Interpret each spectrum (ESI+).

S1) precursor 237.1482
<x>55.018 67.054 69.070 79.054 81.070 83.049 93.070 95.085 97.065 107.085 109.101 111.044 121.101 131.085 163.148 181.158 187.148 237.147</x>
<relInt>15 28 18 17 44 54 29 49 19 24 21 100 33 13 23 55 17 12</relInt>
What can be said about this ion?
Ion formula C14H21O3+; adduct and structure open. Estimated probability 1.00. RT 10.2 min.
Assigned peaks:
  55.018: C3H3O+
  67.054: C5H7+
  69.070: C5H9+
  79.054: C6H7+
  81.070: C6H9+
  83.049: C5H7O+
  93.070: C7H9+
  95.085: C7H11+
  97.065: C6H9O+
  107.085: C8H11+
  109.101: C8H13+
  111.044: C6H7O2+
  121.101: C9H13+
  131.085: C10H11+
  163.148: C12H19+
  181.158: C12H21O+
  237.147: precursor

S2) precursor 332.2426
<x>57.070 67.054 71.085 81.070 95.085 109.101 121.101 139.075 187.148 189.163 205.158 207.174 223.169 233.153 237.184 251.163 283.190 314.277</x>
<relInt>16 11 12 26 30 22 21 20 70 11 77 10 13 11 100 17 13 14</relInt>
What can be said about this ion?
Likely formula C17H30O5 ([M+NH4]+, ion C17H34NO5+). Estimated probability 0.98. RT 10.2 min.
Assigned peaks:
  57.070: C4H9+
  67.054: C5H7+
  71.085: C5H11+
  81.070: C6H9+
  95.085: C7H11+
  109.101: C8H13+
  121.101: C9H13+
  139.075: C8H11O2+
  187.148: C14H19+
  189.163: C14H21+
  205.158: C14H21O+
  207.174: C14H23O+
  223.169: C14H23O2+
  233.153: C15H21O2+
  237.184: C15H25O2+
  251.163: C15H23O3+
  283.190: C16H27O4+

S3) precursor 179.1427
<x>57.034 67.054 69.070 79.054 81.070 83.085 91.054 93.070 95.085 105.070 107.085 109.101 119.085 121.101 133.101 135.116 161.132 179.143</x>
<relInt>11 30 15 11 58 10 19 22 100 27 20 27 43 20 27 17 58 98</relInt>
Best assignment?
Ion formula C12H19O+; adduct and structure open. Estimated probability 1.00. RT 10.2 min.
Assigned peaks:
  57.034: C3H5O+
  67.054: C5H7+
  69.070: C5H9+
  79.054: C6H7+
  81.070: C6H9+
  83.085: C6H11+
  91.054: C7H7+
  93.070: C7H9+
  95.085: C7H11+
  105.070: C8H9+
  107.085: C8H11+
  109.101: C8H13+
  119.085: C9H11+
  121.101: C9H13+
  133.101: C10H13+
  135.116: C10H15+
  161.132: C12H17+
  179.143: precursor

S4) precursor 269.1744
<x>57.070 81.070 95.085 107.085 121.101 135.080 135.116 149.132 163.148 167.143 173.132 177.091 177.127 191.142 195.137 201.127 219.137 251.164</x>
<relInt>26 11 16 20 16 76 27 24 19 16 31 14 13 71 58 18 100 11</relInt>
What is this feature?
Ion formula C15H25O4+; adduct and structure open. Estimated probability 1.00. RT 10.2 min.
Assigned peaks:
  57.070: C4H9+
  81.070: C6H9+
  95.085: C7H11+
  107.085: C8H11+
  121.101: C9H13+
  135.080: C9H11O+
  135.116: C10H15+
  149.132: C11H17+
  163.148: C12H19+
  167.143: C11H19O+
  173.132: C13H17+
  177.127: C12H17O+
  191.142: C13H19O+
  195.137: C12H19O2+
  201.127: C14H17O+
  219.137: C14H19O2+
  251.164: C15H23O3+

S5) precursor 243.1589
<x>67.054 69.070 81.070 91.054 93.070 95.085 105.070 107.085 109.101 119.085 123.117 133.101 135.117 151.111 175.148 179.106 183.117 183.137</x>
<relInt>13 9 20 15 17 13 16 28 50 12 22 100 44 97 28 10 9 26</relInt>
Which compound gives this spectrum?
Likely formula C13H22O4 ([M+H]+, ion C13H23O4+). Estimated probability 0.95. RT 10.2 min.
Assigned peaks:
  67.054: C5H7+
  69.070: C5H9+
  81.070: C6H9+
  91.054: C7H7+
  93.070: C7H9+
  95.085: C7H11+
  105.070: C8H9+
  107.085: C8H11+
  109.101: C8H13+
  119.085: C9H11+
  123.117: C9H15+
  133.101: C10H13+
  135.117: C10H15+
  151.111: C10H15O+
  179.106: C11H15O2+
  183.137: C11H19O2+
Possible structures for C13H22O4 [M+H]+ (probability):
  dimethyl 2-oct-7-enylpropanedioate, C=CCCCCCCC(C(=O)OC)C(=O)OC: 19%
  none of these: 81%

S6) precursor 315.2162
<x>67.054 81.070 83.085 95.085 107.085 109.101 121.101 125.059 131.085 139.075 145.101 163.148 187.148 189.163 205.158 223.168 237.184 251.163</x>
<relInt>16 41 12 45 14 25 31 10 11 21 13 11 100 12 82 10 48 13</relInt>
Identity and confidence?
Likely formula C17H30O5 ([M+H]+, ion C17H31O5+). Estimated probability 0.99. RT 10.2 min.
Assigned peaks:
  67.054: C5H7+
  81.070: C6H9+
  83.085: C6H11+
  95.085: C7H11+
  107.085: C8H11+
  109.101: C8H13+
  121.101: C9H13+
  125.059: C7H9O2+
  131.085: C10H11+
  139.075: C8H11O2+
  145.101: C11H13+
  163.148: C12H19+
  187.148: C14H19+
  189.163: C14H21+
  205.158: C14H21O+
  223.168: C14H23O2+
  237.184: C15H25O2+
  251.163: C15H23O3+

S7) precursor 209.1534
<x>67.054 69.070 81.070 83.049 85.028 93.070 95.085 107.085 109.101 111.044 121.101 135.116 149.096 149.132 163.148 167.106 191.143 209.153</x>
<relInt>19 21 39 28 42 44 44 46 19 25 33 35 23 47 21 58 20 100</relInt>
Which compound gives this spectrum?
Ion formula C13H21O2+; adduct and structure open. Estimated probability 1.00. RT 10.3 min.
Assigned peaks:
  67.054: C5H7+
  69.070: C5H9+
  81.070: C6H9+
  83.049: C5H7O+
  85.028: C4H5O2+
  93.070: C7H9+
  95.085: C7H11+
  107.085: C8H11+
  109.101: C8H13+
  111.044: C6H7O2+
  121.101: C9H13+
  135.116: C10H15+
  149.096: C10H13O+
  149.132: C11H17+
  163.148: C12H19+
  167.106: C10H15O2+
  191.143: C13H19O+
  209.153: precursor

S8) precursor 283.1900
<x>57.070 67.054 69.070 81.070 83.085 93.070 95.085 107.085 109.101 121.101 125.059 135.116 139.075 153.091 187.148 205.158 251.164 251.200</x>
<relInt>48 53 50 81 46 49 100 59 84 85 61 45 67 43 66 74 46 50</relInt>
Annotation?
Ion formula C16H27O4+; adduct and structure open. Estimated probability 1.00. RT 10.2 min.
Assigned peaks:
  57.070: C4H9+
  67.054: C5H7+
  69.070: C5H9+
  81.070: C6H9+
  83.085: C6H11+
  93.070: C7H9+
  95.085: C7H11+
  107.085: C8H11+
  109.101: C8H13+
  121.101: C9H13+
  125.059: C7H9O2+
  135.116: C10H15+
  139.075: C8H11O2+
  153.091: C9H13O2+
  187.148: C14H19+
  205.158: C14H21O+
  251.164: C15H23O3+

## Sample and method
Source given for the study: environmental samples
Preparation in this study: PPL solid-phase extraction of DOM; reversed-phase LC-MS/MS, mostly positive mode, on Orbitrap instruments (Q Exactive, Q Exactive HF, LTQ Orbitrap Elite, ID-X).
Extract: PPL solid-phase extraction
Method: laboratory 16
Material: algae extract 45% in marine DOM
Project: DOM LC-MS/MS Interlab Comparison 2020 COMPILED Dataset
